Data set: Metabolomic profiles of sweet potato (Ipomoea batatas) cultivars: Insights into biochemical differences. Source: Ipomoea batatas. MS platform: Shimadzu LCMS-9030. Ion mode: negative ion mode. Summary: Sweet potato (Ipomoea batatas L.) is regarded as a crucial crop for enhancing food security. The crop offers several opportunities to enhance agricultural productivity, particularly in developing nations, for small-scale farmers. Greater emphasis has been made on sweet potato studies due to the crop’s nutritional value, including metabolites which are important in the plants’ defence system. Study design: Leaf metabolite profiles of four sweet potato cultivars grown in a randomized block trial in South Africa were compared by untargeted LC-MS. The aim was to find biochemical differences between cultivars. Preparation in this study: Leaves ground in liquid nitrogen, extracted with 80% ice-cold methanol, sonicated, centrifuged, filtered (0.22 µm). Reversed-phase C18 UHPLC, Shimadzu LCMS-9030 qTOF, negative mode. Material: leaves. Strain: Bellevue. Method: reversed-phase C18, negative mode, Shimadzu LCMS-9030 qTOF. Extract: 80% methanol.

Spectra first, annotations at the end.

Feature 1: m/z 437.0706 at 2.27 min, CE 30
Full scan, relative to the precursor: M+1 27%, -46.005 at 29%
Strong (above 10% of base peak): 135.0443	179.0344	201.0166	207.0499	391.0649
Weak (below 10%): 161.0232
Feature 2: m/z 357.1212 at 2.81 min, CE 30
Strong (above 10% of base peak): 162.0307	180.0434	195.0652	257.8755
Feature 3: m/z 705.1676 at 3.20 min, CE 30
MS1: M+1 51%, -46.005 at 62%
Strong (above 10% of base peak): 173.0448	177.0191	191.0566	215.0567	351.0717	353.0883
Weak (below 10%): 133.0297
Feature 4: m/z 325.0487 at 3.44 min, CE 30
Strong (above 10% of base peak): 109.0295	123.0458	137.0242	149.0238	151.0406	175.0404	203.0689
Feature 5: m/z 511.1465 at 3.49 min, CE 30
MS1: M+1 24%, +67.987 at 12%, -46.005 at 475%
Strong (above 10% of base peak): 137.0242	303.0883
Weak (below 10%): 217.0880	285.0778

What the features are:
1 (437.0706): Ion formula C17H18NaO12-; adduct and structure open. Another ion of the same compound would help confirm this.
Assigned peaks: 391.0649 C16H16NaO10- (loss of CH2O2); 207.0499 C7H11O7-; 201.0166 C9H6NaO4-; 179.0344 C9H7O4-; 161.0232 C9H5O3-; 135.0443 C8H7O2-
2 (357.1212): C16H21O9-; most likely C16H22O9 as [M-H]-. No structure assigned. Confidence 0.90.
Assigned peaks: 195.0652 C10H11O4-; 180.0434 C9H8O4-•
3 (705.1676): Ion formula C32H33O18-; adduct and structure open. Confidence 0.98.
Assigned peaks: 353.0883 C16H17O9-; 351.0717 C16H15O9-; 215.0567 C9H11O6-; 191.0566 C7H11O6-; 177.0191 C9H5O4-; 173.0448 C7H9O5-; 133.0297 C8H5O2-
4 (325.0487): C15H14ClO6-; most likely C15H14O6 as [M+Cl]-. No structure assigned. Confidence 0.92.
Assigned peaks: 175.0404 C10H7O3-; 151.0406 C8H7O3-; 149.0238 C8H5O3-; 137.0242 C7H5O3-; 123.0458 C7H7O2-; 109.0295 C6H5O2-
Possible structures for C15H14O6 [M+Cl]- (probability): 10% Fisetinidol-4beta-ol, Oc1ccc2c(c1)OC(c1ccc(O)c(O)c1)C(O)C2O; 6% epicatechin, Oc1cc(O)c2c(c1)OC(c1ccc(O)c(O)c1)C(O)C2; 84% something else
5 (511.1465): Ion formula C23H27O13-; adduct and structure open. Confidence 1.00.
Assigned peaks: 303.0883 C16H15O6-; 285.0778 C16H13O5-; 137.0242 C7H5O3-
